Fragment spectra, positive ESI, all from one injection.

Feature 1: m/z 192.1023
mz 106.0652 abund 0.04 "C7H8N+ (C4H6O2 lost)"
mz 107.0476 abund 0.05
mz 108.0807 abund 0.23 "C7H10N+ (C4H4O2 lost)"
mz 120.0816 abund 0.04 "C8H10N+ (C3H4O2 lost)"
mz 122.0598 abund 0.07 "C7H8NO+ (C4H6O lost)"
mz 134.0599 abund 0.27 "C8H8NO+ (C3H6O lost)"
mz 144.0436 abund 0.06 "C9H6NO+ (C2H8O lost)"
mz 149.0841 abund 0.07 "C9H11NO+•"
mz 150.0919 abund 0.45 "C9H12NO+ (C2H2O lost)"
mz 164.0713 abund 0.05 "C9H10NO2+ (C2H4 lost)"
mz 174.0913 abund 0.04 "C11H12NO+ (H2O lost)"
mz 181.0738 abund 0.12
mz 192.1025 abund 1.00 "C11H14NO2+ precursor"
Annotation: Ion formula C11H14NO2+; adduct and structure open. Confidence 1.00. Elutes at 4.2 min.

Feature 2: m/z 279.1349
mz 91.0534 abund 0.22 "C7H7+"
mz 116.0700 abund 0.27 "C5H10NO2+"
mz 119.0489 abund 0.24 "C8H7O+"
mz 136.0757 abund 1.00 "C8H10NO+"
mz 137.0785 abund 0.09
Annotation: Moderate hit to tyrosyl-proline, NC(Cc1ccc(O)cc1)C(=O)N1CCCC1C(=O)O; C14H18N2O4 as [M+H]+. The formula is firmer than the structure. Elutes at 3.0 min.

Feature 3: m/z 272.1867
mz 83.0847 abund 0.05 "C6H11+"
mz 85.0279 abund 1.00 "C4H5O2+"
mz 86.0319 abund 0.05
mz 144.1024 abund 0.14 "C7H14NO2+"
mz 213.1125 abund 0.20 "C11H17O4+ (C3H9N lost)"
mz 272.1872 abund 0.26 "C14H26NO4+ precursor"
Annotation: Fragments are those of a acylcarnitine. Mass fits CAR 7:1, C14H25NO4, as [M+H]+. Elutes at 4.1 min.

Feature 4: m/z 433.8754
mz 86.0954 abund 0.10
mz 107.0489 abund 0.04 "C7H7O+"
mz 120.0809 abund 0.03
mz 133.0526 abund 0.04
mz 134.0602 abund 0.09 "C8H8NO+"
mz 201.1253 abund 0.03
mz 219.9388 abund 0.13
mz 232.9470 abund 0.06
mz 233.9545 abund 0.17 "C10H5BrNO+"
mz 243.9384 abund 0.08
mz 259.9568 abund 0.06
mz 260.9651 abund 0.92
mz 261.9652 abund 0.10
mz 271.9328 abund 0.10 "C10H9BrS2+•"
mz 288.9357 abund 0.04
mz 289.9442 abund 0.42
mz 290.9476 abund 0.05
mz 370.8426 abund 0.04 "C13H5BrClS3+ (CH5NO2 lost)"
mz 374.8379 abund 0.21 "C12H5BrClOS3+ (C2H5NO lost)"
mz 387.8693 abund 1.00 "C13H8BrClNS3+ (CH2O2 lost)"
mz 388.8731 abund 0.08
mz 416.8449 abund 0.04 "C14H7BrClO2S3+ (NH3 lost)"
Annotation: Ion formula C14H10BrClNO2S3+; adduct and structure open. Confidence 1.00. Elutes at 3.9 min.

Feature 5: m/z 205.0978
mz 91.0538 abund 0.07 "C7H7+"
mz 115.0542 abund 0.19 "C9H7+ (C2H6N2O2 lost)"
mz 117.0584 abund 0.12
mz 118.0651 abund 1.00 "C8H8N+ (C3H5NO2 lost)"
mz 119.0683 abund 0.07
mz 130.0651 abund 0.15 "C9H8N+ indolylmethyl (quinolinium)"
mz 132.0808 abund 0.26 "C9H10N+ (C2H3NO2 lost)"
mz 142.0653 abund 0.20 "C10H8N+ (CH5NO2 lost)"
mz 143.0730 abund 0.41 "C10H9N+•"
mz 144.0805 abund 0.39 "C10H10N+ (CH3NO2 lost)"
mz 146.0603 abund 0.95 "C9H8NO+ (C2H5NO lost)"
mz 147.0629 abund 0.08
mz 159.0921 abund 0.15 "C10H11N2+ tryptophan immonium"
mz 160.0757 abund 0.03
mz 170.0603 abund 0.17 "C11H8NO+ (H2O + NH3 lost)"
mz 188.0712 abund 0.15 "C11H10NO2+ (NH3 lost)"
Annotation: [M+H]+ of Tryptophan (C11H12N2O2); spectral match. NC(Cc1c[nH]c2ccccc12)C(=O)O. Elutes at 3.2 min.

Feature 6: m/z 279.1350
mz 91.0538 abund 0.16 "C7H7+"
mz 116.0705 abund 0.27 "C5H10NO2+"
mz 119.0492 abund 0.27 "C8H7O+"
mz 136.0758 abund 1.00 "C8H10NO+"
mz 137.0797 abund 0.11
Annotation: C14H18N2O4, [M+H]+: tyrosyl-proline or an isomer (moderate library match). O=C(O)C1CCCN1C(=O)C(N)Cc1ccc(O)cc1. Elutes at 2.9 min.

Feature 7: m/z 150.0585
mz 80.0193 abund 0.06
mz 82.0143 abund 0.15
mz 84.0443 abund 1.00 "C4H6NO+ (CH6OS lost)"
mz 84.0802 abund 0.09 "C5H10N+ (H2O2S lost)"
mz 85.0120 abund 0.10
mz 85.0278 abund 0.14 "C4H5O2+ (CH7NS lost)"
mz 85.0477 abund 0.16
mz 86.9916 abund 0.44
mz 87.0260 abund 0.28 "C4H7S+ (CH5NO2 lost)"
mz 88.0283 abund 0.07
mz 96.9888 abund 0.06
mz 97.0128 abund 0.10
mz 98.9743 abund 0.09
mz 100.0247 abund 0.09
mz 102.0352 abund 0.16
mz 102.0542 abund 0.31 "C4H8NO2+ (CH4S lost)"
mz 104.0525 abund 0.22 "C4H10NS+ (CH2O2 lost)"
mz 105.0031 abund 0.37
mz 110.0087 abund 0.21
mz 110.0342 abund 0.07
mz 118.0326 abund 0.06 "C4H8NOS+ (CH4O lost)"
mz 128.0192 abund 0.16
mz 128.9866 abund 0.05
mz 133.0309 abund 0.38 "C5H9O2S+ (NH3 lost)"
mz 135.0302 abund 0.24
mz 146.0316 abund 0.08
Annotation: Ion formula C5H12NO2S+; adduct and structure open. Confidence 0.98. Elutes at 0.7 min.

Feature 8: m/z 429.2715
mz 86.0964 abund 0.19 "C5H12N+"
mz 94.0634 abund 0.04
mz 110.0714 abund 0.05 "C5H8N3+"
mz 116.0702 abund 0.09 "C5H10NO2+"
mz 118.0859 abund 0.04
mz 120.0798 abund 0.06 "C8H10N+"
mz 124.0778 abund 0.04
mz 128.1066 abund 0.11 "C7H14NO+"
mz 129.1003 abund 0.05
mz 130.0672 abund 0.06
mz 136.0738 abund 0.07
mz 156.0821 abund 0.06
mz 157.1308 abund 0.05
mz 159.0912 abund 0.10 "C10H11N2+"
mz 170.0602 abund 0.04 "C11H8NO+"
mz 171.1517 abund 0.04
mz 173.1294 abund 0.45
mz 183.1129 abund 0.07 "C9H15N2O2+"
mz 185.1645 abund 0.04
mz 188.0683 abund 0.04
mz 199.1814 abund 0.09 "C11H23N2O+"
mz 201.1239 abund 0.10 "C9H17N2O3+"
mz 215.1420 abund 0.08 "C15H19O+"
mz 229.1552 abund 1.00 "C11H21N2O3+"
mz 230.1583 abund 0.09
mz 269.1253 abund 0.04
mz 301.1529 abund 0.04
mz 427.2256 abund 0.06
Annotation: Ion C20H37N4O6+, likely [M+H]+ of C20H36N4O6; structure open. Confidence 0.94. Elutes at 4.1 min.
Candidates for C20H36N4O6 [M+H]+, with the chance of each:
  CCC(C)C(NC(=O)C1CCCN1C(=O)C(NC(=O)C(N)C(C)O)C(C)C)C(=O)O (in silico) 7%
  CC(C)CC(NC(=O)C1CCCN1C(=O)C(NC(=O)C(N)C(C)O)C(C)C)C(=O)O (in silico) 6%
  none of these 87%

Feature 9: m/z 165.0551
mz 77.0381 abund 0.26 "C6H5+ (C3H4O3 lost)"
mz 84.9592 abund 0.07
mz 91.0538 abund 0.38 "C7H7+ (C2H2O3 lost)"
mz 92.0560 abund 0.03
mz 94.0417 abund 0.04
mz 95.0487 abund 1.00 "C6H7O+ (C3H2O2 lost)"
mz 96.0525 abund 0.06
mz 103.0533 abund 0.08 "C8H7+ (CH2O3 lost)"
mz 105.0442 abund 0.07
mz 109.0651 abund 0.03
mz 119.0488 abund 0.33 "C8H7O+ (CH2O2 lost)"
mz 120.0543 abund 0.04
mz 123.0441 abund 0.30 "C7H7O2+ (C2H2O lost)"
mz 124.0494 abund 0.05
mz 149.0465 abund 0.06
Annotation: Ion formula C9H9O3+; adduct and structure open. Confidence 1.00. Elutes at 1.0 min.

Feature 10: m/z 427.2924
mz 86.0958 abund 0.14 "C5H12N+"
mz 136.0755 abund 0.06 "C8H10NO+"
mz 173.1291 abund 0.08 "C8H17N2O2+"
mz 185.1657 abund 0.11 "C10H21N2O+"
mz 187.1437 abund 0.05 "C9H19N2O2+"
mz 215.1401 abund 1.00 "C10H19N2O3+"
mz 216.1424 abund 0.12
mz 229.1560 abund 0.16 "C14H19N3+•"
Annotation: Ion C21H39N4O5+, likely [M+H]+ of C21H38N4O5; structure open. Class: Polypeptides. Confidence 0.93. Elutes at 3.9 min.
Candidates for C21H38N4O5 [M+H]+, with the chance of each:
  CC(C)CC(NC(=O)C(N)C(C)C)C(=O)N1CCCC1C(=O)NC(C(=O)O)C(C)C 7%
  CCC(C)C(NC(=O)C(N)C(C)C)C(=O)N1CCCC1C(=O)NC(C(=O)O)C(C)C (in silico) 3%
  CC(C)CC(N)C(=O)NC(C(=O)N1CCCC1C(=O)NC(C(=O)O)C(C)C)C(C)C (in silico) 3%
  none of these 87%

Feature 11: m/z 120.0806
mz 77.0385 abund 0.15 "C6H5+ (C2H5N lost)"
mz 78.0422 abund 0.09
mz 91.0536 abund 0.39 "C7H7+ (CH3N lost)"
mz 92.0549 abund 0.05
mz 95.0481 abund 0.18
mz 96.0510 abund 0.05
mz 102.0459 abund 0.08
mz 103.0540 abund 1.00 "C8H7+ (NH3 lost)"
mz 104.0577 abund 0.05
mz 105.0453 abund 0.08
mz 118.0644 abund 0.22
mz 120.0804 abund 0.16 "C8H10N+ precursor"
Annotation: Ion formula C8H10N+; adduct and structure open. Confidence 1.00. Elutes at 1.6 min.

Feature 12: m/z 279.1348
mz 91.0537 abund 0.18 "C7H7+ benzyl/tropylium"
mz 116.0705 abund 0.29 "C5H10NO2+"
mz 118.0638 abund 0.05
mz 119.0488 abund 0.25 "C8H7O+"
mz 136.0757 abund 1.00 "C8H10NO+ tyrosine immonium"
mz 137.0802 abund 0.07
mz 147.0426 abund 0.04
Annotation: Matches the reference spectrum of tyrosyl-proline. Formula C14H18N2O4, ion [M+H]+, structure NC(Cc1ccc(O)cc1)C(=O)N1CCCC1C(=O)O. Elutes at 2.9 min.

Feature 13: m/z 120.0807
mz 77.0379 abund 0.32 "C6H5+ (C2H5N lost)"
mz 91.0540 abund 0.49 "C7H7+ (CH3N lost)"
mz 92.0587 abund 0.05
mz 95.0485 abund 0.10
mz 102.0452 abund 0.12
mz 103.0540 abund 1.00 "C8H7+ (NH3 lost)"
mz 104.0569 abund 0.14
mz 105.0444 abund 0.15
mz 118.0637 abund 0.12
mz 120.0812 abund 0.13 "C8H10N+ precursor"
Annotation: Ion formula C8H10N+; adduct and structure open. Confidence 1.00. Elutes at 1.6 min.

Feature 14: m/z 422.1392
mz 86.0949 abund 0.12
mz 116.0706 abund 0.05 "C5H10NO2+"
mz 120.0793 abund 0.08
mz 136.0768 abund 0.10
mz 159.0930 abund 0.19
mz 165.0551 abund 0.06 "C9H9O3+"
mz 173.1280 abund 0.10 "C8H17N2O2+"
mz 187.0898 abund 0.05 "C8H15N2OS+"
mz 210.0926 abund 0.07
mz 212.1064 abund 0.04
mz 224.0741 abund 0.09 "C11H14NO2S+"
mz 226.0759 abund 0.12 "C10H14N2O2S+•"
mz 227.0829 abund 0.08
mz 227.1188 abund 0.16 "C14H15N2O+"
mz 238.0827 abund 0.04 "C10H12N3O4+"
mz 240.0913 abund 0.11 "C11H16N2O2S+•"
mz 241.0983 abund 0.24 "C14H13N2O2+"
mz 245.0939 abund 0.08 "C10H17N2O3S+"
mz 247.1078 abund 0.05 "C13H15N2O3+"
mz 255.1138 abund 1.00 "C15H15N2O2+"
mz 256.1162 abund 0.24
mz 257.1237 abund 0.06
mz 273.1245 abund 0.14 "C15H17N2O3+"
mz 283.1073 abund 0.26 "C16H15N2O3+"
mz 285.1226 abund 0.05 "C16H17N2O3+"
mz 293.1129 abund 0.06 "C14H17N2O5+"
mz 301.1194 abund 0.47 "C16H17N2O4+"
mz 302.1198 abund 0.11
Annotation: Ion C19H24N3O6S+, likely [M+H]+ of C19H23N3O6S; structure open. Confidence 0.91. Elutes at 3.7 min.

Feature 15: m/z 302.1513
mz 114.0559 abund 0.07
mz 116.0708 abund 0.05
mz 125.0715 abund 0.03
mz 130.0645 abund 0.12
mz 132.0807 abund 0.36 "C9H10N+"
mz 142.0648 abund 0.06
mz 144.0811 abund 0.12 "C10H10N+"
mz 146.0609 abund 0.05
mz 159.0921 abund 1.00 "C10H11N2+"
mz 160.0947 abund 0.08
mz 170.0602 abund 0.18 "C11H8NO+"
mz 188.0711 abund 0.07
Annotation: [M+H]+ of C16H19N3O3. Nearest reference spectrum trp-pro, NC(Cc1c[nH]c2ccccc12)C(=O)N1CCCC1C(=O)O; the fit is partial, so an isomer is as likely. Elutes at 3.9 min.

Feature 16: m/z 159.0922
mz 103.0531 abund 0.08
mz 105.0684 abund 0.05
mz 115.0540 abund 0.78 "C9H7+ (CH4N2 lost)"
mz 116.0526 abund 0.07
mz 117.0565 abund 1.00 "C8H7N+•"
mz 118.0628 abund 0.09
mz 128.0466 abund 0.09
mz 130.0645 abund 0.82 "C9H8N+ (CH3N lost)"
mz 131.0716 abund 0.21
mz 132.0806 abund 0.62 "C9H10N+ (HCN lost)"
mz 140.0503 abund 0.12
mz 141.0557 abund 0.05
mz 142.0640 abund 0.21 "C10H8N+ (NH3 lost)"
mz 143.0733 abund 0.09
mz 159.0925 abund 0.11 "C10H11N2+ precursor"
Annotation: Ion C10H11N2+, likely [M+H]+ of C10H10N2; structure open. Class: Indoles and derivatives. Confidence 0.94. Elutes at 3.2 min.
Candidates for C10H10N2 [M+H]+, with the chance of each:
  1,2,3,4-tetrahydropyrrolo[2,3-b]indole, c1ccc2c3c([nH]c2c1)NCC3 39%
  3-(aziridin-2-yl)-1H-indole, c1ccc2c(C3CN3)c[nH]c2c1 10%
  2-(1H-indol-3-yl)ethanimine, N=CCc1c[nH]c2ccccc12 6%
  none of these 45%

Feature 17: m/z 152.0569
mz 80.0235 abund 0.03
mz 86.9916 abund 0.06
mz 105.0029 abund 0.06
mz 107.0357 abund 0.08
mz 110.0346 abund 0.28 "C4H4N3O+ (CH2N2 lost)"
mz 128.0464 abund 0.03
mz 134.0470 abund 0.04
mz 135.0302 abund 1.00 "C5H3N4O+ (NH3 lost)"
mz 136.0337 abund 0.09
mz 152.0573 abund 0.28 "C5H6N5O+ precursor"
Annotation: [M+H]+, C5H5N5O, Nc1nc(=O)c2[nH]cnc2[nH]1, guanine [level 2] The isomer Isoguanine (Nc1nc(=O)[nH]c2nc[nH]c12) fits about as well. Elutes at 1.1 min.

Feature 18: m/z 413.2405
mz 84.0806 abund 0.04
mz 86.0959 abund 0.22 "C5H12N+"
mz 102.0544 abund 0.04
mz 110.0714 abund 0.06 "C5H8N3+"
mz 120.0800 abund 0.05 "C8H10N+"
mz 126.0557 abund 0.10 "C6H8NO2+"
mz 129.1016 abund 0.06 "C6H13N2O+"
mz 136.0753 abund 0.12 "C8H10NO+"
mz 143.1195 abund 0.04
mz 147.1104 abund 0.03
mz 157.0971 abund 1.00 "C7H13N2O2+"
mz 158.1001 abund 0.07
mz 165.0581 abund 0.04
mz 173.1293 abund 0.09 "C8H17N2O2+"
mz 182.0822 abund 0.04
mz 183.1483 abund 0.04 "C10H19N2O+"
mz 185.0927 abund 0.38 "C8H13N2O3+"
mz 187.1081 abund 0.14 "C8H15N2O3+"
mz 195.1138 abund 0.05 "C10H15N2O2+"
mz 196.0609 abund 0.05 "C9H10NO4+"
mz 197.1279 abund 0.04 "C10H17N2O2+"
mz 201.1249 abund 0.19 "C12H15N3+•"
mz 215.1394 abund 0.20 "C10H19N2O3+"
mz 229.1549 abund 0.61 "C11H21N2O3+"
mz 230.1590 abund 0.08
mz 282.1442 abund 0.03
mz 326.2093 abund 0.26
mz 327.2105 abund 0.04
Annotation: Ion C19H33N4O6+, likely [M+H]+ of C19H32N4O6; structure open. Class: Polypeptides. Confidence 0.95. Elutes at 3.7 min.
Candidates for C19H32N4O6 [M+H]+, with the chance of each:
  CCC(C)C(NC(=O)C1CCCN1C(=O)C1CCCN1C(=O)C(N)CO)C(=O)O (in silico) 7%
  CC(C)CC(NC(=O)C1CCCN1C(=O)C1CCCN1C(=O)C(N)CO)C(=O)O (in silico) 6%
  none of these 87%

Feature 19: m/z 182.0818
mz 77.0378 abund 0.04 "C6H5+ phenyl"
mz 91.0538 abund 1.00 "C7H7+ benzyl/tropylium"
mz 92.0570 abund 0.06
mz 95.0487 abund 0.42 "C6H7O+ (C3H5NO2 lost)"
mz 107.0488 abund 0.17 "C7H7O+ hydroxybenzyl"
mz 109.0646 abund 0.04 "C7H9O+ (C2H3NO2 lost)"
mz 118.0643 abund 0.06 "C8H8N+ (CH2O2 + H2O lost)"
mz 119.0490 abund 0.64 "C8H7O+ (CH5NO2 lost)"
mz 120.0528 abund 0.05
mz 123.0438 abund 0.47 "C7H7O2+ (C2H5NO lost)"
mz 124.0471 abund 0.03
mz 136.0757 abund 0.60 "C8H10NO+ tyrosine immonium"
mz 137.0793 abund 0.05
mz 147.0441 abund 0.07 "C9H7O2+ (H2O + NH3 lost)"
Annotation: Level 2: Tyrosine | C9H11NO3 | [M+H]+ | NC(Cc1ccc(O)cc1)C(=O)O. Elutes at 1.0 min.

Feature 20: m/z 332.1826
mz 86.0960 abund 0.15 "C5H12N+"
mz 88.0377 abund 0.09
mz 102.0547 abund 0.14 "C4H8NO2+"
mz 110.0716 abund 0.06 "C5H8N3+"
mz 116.0726 abund 0.06
mz 118.0860 abund 0.22 "C5H12NO2+"
mz 124.0741 abund 0.08
mz 127.0869 abund 0.16 "C6H11N2O+"
mz 129.1015 abund 0.08 "C6H13N2O+"
mz 130.0654 abund 0.05 "C9H8N+"
mz 136.0761 abund 0.06 "C8H10NO+"
mz 142.0858 abund 0.19 "C7H12NO2+"
mz 143.1188 abund 0.06 "C7H15N2O+"
mz 152.0707 abund 0.28 "C8H10NO2+"
mz 155.0830 abund 0.05
mz 157.0743 abund 0.07
mz 169.0978 abund 0.34 "C8H13N2O2+"
mz 170.0813 abund 0.06 "C8H12NO3+"
mz 173.0921 abund 0.30 "C7H13N2O3+"
mz 175.0862 abund 0.07 "C10H11N2O+"
mz 183.0555 abund 0.08
mz 187.1076 abund 1.00 "C8H15N2O3+"
mz 188.1107 abund 0.12
mz 191.0865 abund 0.04
mz 198.0775 abund 0.27 "C12H10N2O+•"
mz 201.1227 abund 0.05 "C9H17N2O3+"
mz 215.1073 abund 0.16
mz 233.1143 abund 0.41 "C9H17N2O5+ (C5H9NO lost)"
Annotation: Ion C14H26N3O6+, likely [M+H]+ of C14H25N3O6; structure open. Confidence 0.98. Elutes at 3.4 min.
Candidates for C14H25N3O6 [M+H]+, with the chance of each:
  Asp-Val-Val, CC(C)C(NC(=O)C(NC(=O)C(N)CC(=O)O)C(C)C)C(=O)O 11%
  none of these 89%

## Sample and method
Species: Kyphosus vaigiensis
Acquired on: maXis
Preparation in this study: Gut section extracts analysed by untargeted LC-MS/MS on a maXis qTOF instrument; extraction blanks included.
Setting: farmed
Material: hindgut
Treatment: Gracilaria diet
Title: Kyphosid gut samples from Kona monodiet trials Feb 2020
